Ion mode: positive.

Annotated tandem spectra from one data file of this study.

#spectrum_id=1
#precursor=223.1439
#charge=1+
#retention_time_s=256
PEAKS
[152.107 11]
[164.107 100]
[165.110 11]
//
Ion formula C12H19N2O2+; adduct and structure open.
Peak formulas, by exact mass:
- 164.107 C10H14NO+ (loss of C2H5NO)
- 152.107 C9H14NO+ (loss of C3H5NO)

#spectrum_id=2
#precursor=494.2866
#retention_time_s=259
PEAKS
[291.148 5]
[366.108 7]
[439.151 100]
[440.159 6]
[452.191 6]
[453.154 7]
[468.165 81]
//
Not annotated.

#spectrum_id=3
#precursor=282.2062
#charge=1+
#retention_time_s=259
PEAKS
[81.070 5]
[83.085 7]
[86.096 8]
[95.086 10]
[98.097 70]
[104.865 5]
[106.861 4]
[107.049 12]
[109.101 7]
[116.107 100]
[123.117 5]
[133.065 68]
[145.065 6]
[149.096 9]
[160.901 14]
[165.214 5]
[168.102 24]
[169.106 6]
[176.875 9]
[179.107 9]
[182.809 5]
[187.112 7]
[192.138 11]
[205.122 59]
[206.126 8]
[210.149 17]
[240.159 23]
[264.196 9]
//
Likely formula C16H27NO3 ([M+H]+, ion C16H28NO3+).
Peak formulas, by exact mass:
- 264.196 C16H26NO2+ (loss of H2O)
- 240.159 C13H22NO3+ (loss of C3H6)
- 210.149 C12H20NO2+ (loss of C4H8O)
- 205.122 C13H17O2+ (loss of C3H11NO)
- 192.138 C12H18NO+ (loss of C4H10O2)
- 187.112 C13H15O+ (loss of C3H13NO2)
- 179.107 C11H15O2+
- 168.102 C9H14NO2+
- 149.096 C10H13O+
- 145.065 C10H9O+
- 133.065 C9H9O+
- 123.117 C9H15+
- 116.107 C6H14NO+
- 109.101 C8H13+
- 107.049 C7H7O+
- 98.097 C6H12N+
- 95.086 C7H11+
- 86.096 C5H12N+
- 83.085 C6H11+
- 81.070 C6H9+

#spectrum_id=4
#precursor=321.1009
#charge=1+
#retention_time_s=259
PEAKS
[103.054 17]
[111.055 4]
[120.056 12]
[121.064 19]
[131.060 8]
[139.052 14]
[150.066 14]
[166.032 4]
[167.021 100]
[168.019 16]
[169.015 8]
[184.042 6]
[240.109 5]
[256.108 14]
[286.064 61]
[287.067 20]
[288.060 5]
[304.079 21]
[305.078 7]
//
Likely formula C14H16N4O3S ([M+H]+, ion C14H17N4O3S+).
Peak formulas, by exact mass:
- 286.064 C14H12N3O2S+ (loss of H2O + NH3)
- 256.108 C14H14N3O2+ (loss of H3NOS)
- 184.042 C8H10NO2S+
- 167.021 C5H3N4O3+
- 166.032 C8H8NOS+
- 150.066 C7H8N3O+
- 131.060 C8H7N2+
- 121.064 C6H7N3+•
- 120.056 C6H6N3+
- 111.055 C5H7N2O+
- 103.054 C8H7+
Chance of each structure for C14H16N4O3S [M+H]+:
- Cc1cnc(C(=O)NCCc2ccc(S(N)(=O)=O)cc2)cn1 (0.48)
- Cc1cncc(C(=O)NCCc2ccc(S(N)(=O)=O)cc2)n1 (0.14)
- something else (0.38)

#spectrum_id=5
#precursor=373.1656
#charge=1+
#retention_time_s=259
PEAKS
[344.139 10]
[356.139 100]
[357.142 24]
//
Likely formula C22H20N4O2 ([M+H]+, ion C22H21N4O2+).
Peak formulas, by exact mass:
- 356.139 C22H18N3O2+ (loss of NH3)
- 344.139 C21H18N3O2+ (loss of CH3N)
Chance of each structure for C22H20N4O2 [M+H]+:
- NCC1Cc2c(C3=C(Nc4ccccc4)C(=O)NC3=O)c3ccccc3n2C1 (0.20)
- something else (0.80)

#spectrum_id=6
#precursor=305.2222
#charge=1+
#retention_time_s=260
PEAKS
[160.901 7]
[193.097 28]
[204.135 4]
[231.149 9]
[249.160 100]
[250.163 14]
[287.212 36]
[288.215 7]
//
Likely formula C18H28N2O2 ([M+H]+, ion C18H29N2O2+).
Peak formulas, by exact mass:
- 287.212 C18H27N2O+ (loss of H2O)
- 249.160 C14H21N2O2+ (loss of C4H8)
- 231.149 C14H19N2O+ (loss of C4H10O)
- 193.097 C10H13N2O2+

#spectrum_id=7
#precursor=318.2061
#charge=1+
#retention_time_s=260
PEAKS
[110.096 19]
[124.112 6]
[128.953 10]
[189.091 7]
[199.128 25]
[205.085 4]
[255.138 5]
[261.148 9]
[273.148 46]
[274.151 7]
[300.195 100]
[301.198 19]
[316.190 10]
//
Ion formula C19H28NO3+; adduct and structure open.
Peak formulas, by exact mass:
- 300.195 C19H26NO2+ (loss of H2O)
- 273.148 C17H21O3+ (loss of C2H7N)
- 261.148 C16H21O3+ (loss of C3H7N)
- 255.138 C17H19O2+ (loss of C2H9NO)
- 205.085 C12H13O3+
- 189.091 C12H13O2+
- 124.112 C8H14N+
- 110.096 C7H12N+

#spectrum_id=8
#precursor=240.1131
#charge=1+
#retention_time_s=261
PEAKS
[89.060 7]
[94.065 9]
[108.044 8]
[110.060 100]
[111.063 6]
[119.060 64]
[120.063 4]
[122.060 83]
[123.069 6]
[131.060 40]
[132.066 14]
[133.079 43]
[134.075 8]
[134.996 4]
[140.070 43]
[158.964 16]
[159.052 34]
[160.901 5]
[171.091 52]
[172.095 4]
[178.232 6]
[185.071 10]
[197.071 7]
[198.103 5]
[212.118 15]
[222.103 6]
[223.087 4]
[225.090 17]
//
Likely formula C14H13N3O ([M+H]+, ion C14H14N3O+).
Peak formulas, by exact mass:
- 225.090 C13H11N3O+•
- 223.087 C14H11N2O+ (loss of NH3)
- 222.103 C14H12N3+ (loss of H2O)
- 212.118 C13H14N3+ (loss of CO)
- 198.103 C12H12N3+ (loss of C2H2O)
- 197.071 C12H9N2O+ (loss of C2H5N)
- 185.071 C11H9N2O+ (loss of C3H5N)
- 171.091 C11H11N2+ (loss of C3H3NO)
- 131.060 C8H7N2+
- 122.060 C7H8NO+
- 119.060 C7H7N2+
- 110.060 C6H8NO+
- 108.044 C6H6NO+
- 94.065 C6H8N+

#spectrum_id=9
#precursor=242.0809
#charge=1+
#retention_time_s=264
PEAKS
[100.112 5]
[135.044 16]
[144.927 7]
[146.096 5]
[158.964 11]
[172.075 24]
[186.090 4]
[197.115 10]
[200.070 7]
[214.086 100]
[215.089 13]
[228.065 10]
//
Ion formula C14H12NO3+; adduct and structure open.
Peak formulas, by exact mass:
- 228.065 C13H10NO3+ (loss of CH2)
- 214.086 C13H12NO2+ (loss of CO)
- 200.070 C12H10NO2+ (loss of C2H2O)
- 172.075 C11H10NO+ (loss of C3H2O2)
- 135.044 C8H7O2+

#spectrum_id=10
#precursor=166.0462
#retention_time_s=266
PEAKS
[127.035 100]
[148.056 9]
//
No annotation.

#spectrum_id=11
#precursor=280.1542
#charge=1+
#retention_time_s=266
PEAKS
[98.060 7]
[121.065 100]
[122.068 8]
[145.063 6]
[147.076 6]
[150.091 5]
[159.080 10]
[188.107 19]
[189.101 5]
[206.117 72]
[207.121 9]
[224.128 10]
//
Ion formula C15H22NO4+; adduct and structure open.
Peak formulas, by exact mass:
- 224.128 C12H18NO3+ (loss of C3H4O)
- 206.117 C12H16NO2+ (loss of C3H6O2)
- 188.107 C12H14NO+ (loss of C3H8O3)
- 159.080 C11H11O+
- 150.091 C9H12NO+
- 121.065 C8H9O+
- 98.060 C5H8NO+

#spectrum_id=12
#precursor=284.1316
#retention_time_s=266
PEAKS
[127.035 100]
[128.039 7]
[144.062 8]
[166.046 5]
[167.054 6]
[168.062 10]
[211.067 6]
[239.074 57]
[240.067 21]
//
No annotation.

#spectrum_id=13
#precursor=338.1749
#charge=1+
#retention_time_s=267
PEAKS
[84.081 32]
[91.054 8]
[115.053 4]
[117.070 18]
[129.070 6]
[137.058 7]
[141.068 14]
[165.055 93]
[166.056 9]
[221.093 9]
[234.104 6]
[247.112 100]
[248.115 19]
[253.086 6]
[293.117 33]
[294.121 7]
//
[M+H]+ of Olopatadine (C21H23NO3); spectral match. O1Cc2ccccc2C(=CCCN(C)C)c2cc(CC(=O)O)ccc21. Compound class: Benzoxepines.
Peak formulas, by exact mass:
- 293.117 C19H17O3+ (loss of C2H7N)
- 253.086 C16H13O3+ (loss of C5H11N)
- 247.112 C18H15O+ (loss of C3H9NO2)
- 165.055 C9H9O3+
- 129.070 C10H9+
- 117.070 C9H9+
- 115.053 C9H7+

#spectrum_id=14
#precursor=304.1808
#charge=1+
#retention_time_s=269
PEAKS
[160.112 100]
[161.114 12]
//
Ion formula probably C20H22N3+.
Peak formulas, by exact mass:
- 160.112 C11H14N+

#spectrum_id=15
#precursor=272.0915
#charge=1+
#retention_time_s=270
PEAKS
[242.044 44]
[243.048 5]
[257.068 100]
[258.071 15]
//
Likely formula C15H13NO4 ([M+H]+, ion C15H14NO4+).
Peak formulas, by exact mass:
- 257.068 C14H11NO4+•
- 242.044 C13H8NO4+ (loss of C2H6)

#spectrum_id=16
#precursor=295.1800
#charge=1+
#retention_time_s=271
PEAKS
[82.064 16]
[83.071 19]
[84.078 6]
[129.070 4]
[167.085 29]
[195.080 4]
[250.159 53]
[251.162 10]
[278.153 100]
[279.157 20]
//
Likely formula C19H22N2O ([M+H]+, ion C19H23N2O+).
Peak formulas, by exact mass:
- 278.153 C19H20NO+ (loss of NH3)
- 250.159 C18H20N+ (loss of CH3NO)
- 195.080 C14H11O+
- 167.085 C13H11+
- 129.070 C10H9+
- 82.064 C5H8N+
Chance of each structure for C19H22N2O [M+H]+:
- 2,2-diphenyl-2-piperidin-4-ylacetamide, NC(=O)C(c1ccccc1)(c1ccccc1)C1CCNCC1 (0.10)
- 3-[(4-phenylphenyl)methyl]piperidine-3-carboxamide, NC(=O)C1(Cc2ccc(-c3ccccc3)cc2)CCCNC1 (0.07)
- Benanserin, COc1ccc2c(c1)c(CCN)c(C)n2Cc1ccccc1 (0.06)
- something else (0.77)

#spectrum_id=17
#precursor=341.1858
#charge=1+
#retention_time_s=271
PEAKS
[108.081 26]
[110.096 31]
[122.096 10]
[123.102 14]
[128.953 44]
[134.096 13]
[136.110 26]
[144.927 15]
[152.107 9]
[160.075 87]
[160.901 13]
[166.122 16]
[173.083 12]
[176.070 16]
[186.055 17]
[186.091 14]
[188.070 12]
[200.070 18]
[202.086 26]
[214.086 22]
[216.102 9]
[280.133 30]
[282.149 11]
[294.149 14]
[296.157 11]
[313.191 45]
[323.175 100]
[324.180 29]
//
Likely formula C20H24N2O3 ([M+H]+, ion C20H25N2O3+).
Peak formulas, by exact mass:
- 323.175 C20H23N2O2+ (loss of H2O)
- 313.191 C19H25N2O2+ (loss of CO)
- 294.149 C19H20NO2+ (loss of CH5NO)
- 282.149 C18H20NO2+ (loss of C2H5NO)
- 280.133 C18H18NO2+ (loss of C2H7NO)
- 216.102 C13H14NO2+
- 214.086 C13H12NO2+
- 202.086 C12H12NO2+
- 200.070 C12H10NO2+
- 188.070 C11H10NO2+
- 186.091 C12H12NO+
- 186.055 C11H8NO2+
- 176.070 C10H10NO2+
- 173.083 C11H11NO+•
- 166.122 C10H16NO+
- 160.075 C10H10NO+
- 152.107 C9H14NO+
- 134.096 C9H12N+
- 122.096 C8H12N+
- 110.096 C7H12N+
- 108.081 C7H10N+
Chance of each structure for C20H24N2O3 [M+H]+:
- Quinine N-Oxide, C=CC1C[N+]2([O-])CCC1CC2C(O)c1ccnc2ccc(OC)cc12 (0.21)
- 3-hydroxyquinidine, C=CC1(O)CN2CCC1CC2C(O)c1ccnc2ccc(OC)cc12 (0.18)
- C=CC1CN2CCC1CC2C(O)c1cc[n+]([O-])c2ccc(OC)cc12 (0.04)
- something else (0.57)

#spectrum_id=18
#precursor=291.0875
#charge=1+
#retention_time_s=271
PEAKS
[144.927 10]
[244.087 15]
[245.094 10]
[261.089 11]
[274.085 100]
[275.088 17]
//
Likely formula C16H10N4O2 ([M+H]+, ion C16H11N4O2+).
Peak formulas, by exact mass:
- 274.085 C16H10N4O+•

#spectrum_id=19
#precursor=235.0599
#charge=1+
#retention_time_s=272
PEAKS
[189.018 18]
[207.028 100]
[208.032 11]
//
Likely formula C12H10O5 ([M+H]+, ion C12H11O5+).
Peak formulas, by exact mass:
- 207.028 C10H7O5+ (loss of C2H4)
Chance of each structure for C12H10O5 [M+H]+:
- CCOC(=O)c1cc2ccc(O)cc2oc1=O (0.46)
- ethyl 8-hydroxy-2-oxochromene-3-carboxylate, CCOC(=O)c1cc2cccc(O)c2oc1=O (0.07)
- CCOC(=O)c1c(O)c2ccccc2oc1=O (0.05)
- ethyl 6-hydroxy-2-oxochromene-3-carboxylate, CCOC(=O)c1cc2cc(O)ccc2oc1=O (0.03)
- something else (0.39)

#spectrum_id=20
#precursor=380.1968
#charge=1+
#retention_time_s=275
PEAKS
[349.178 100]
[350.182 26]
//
Ion formula probably C22H26N3O3+.
Peak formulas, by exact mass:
- 349.178 C21H23N3O2+•

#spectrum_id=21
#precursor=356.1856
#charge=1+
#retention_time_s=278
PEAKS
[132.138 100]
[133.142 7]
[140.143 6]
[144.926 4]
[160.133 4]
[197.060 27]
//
Ion formula C21H26NO4+; adduct and structure open.
Peak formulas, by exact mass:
- 197.060 C13H9O2+
- 160.133 C8H18NO2+
- 140.143 C9H18N+
- 132.138 C7H18NO+

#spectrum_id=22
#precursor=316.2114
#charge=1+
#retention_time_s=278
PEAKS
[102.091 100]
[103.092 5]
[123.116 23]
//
Likely formula C16H29NO5 ([M+H]+, ion C16H30NO5+). Likely class: Fatty Acyls.
Peak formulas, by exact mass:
- 123.116 C9H15+
- 102.091 C5H12NO+
Chance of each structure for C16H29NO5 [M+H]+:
- COC(=O)CCC(=O)OCCN1C(C)(C)CC(O)CC1(C)C (0.11)
- CC1(C)CC(OC(=O)CCCC(=O)O)CC(C)(C)N1CCO (in silico) (0.03)
- COC(=O)CCC(=O)OC1CC(C)(C)N(CCO)C(C)(C)C1 (in silico) (0.03)
- something else (0.83)
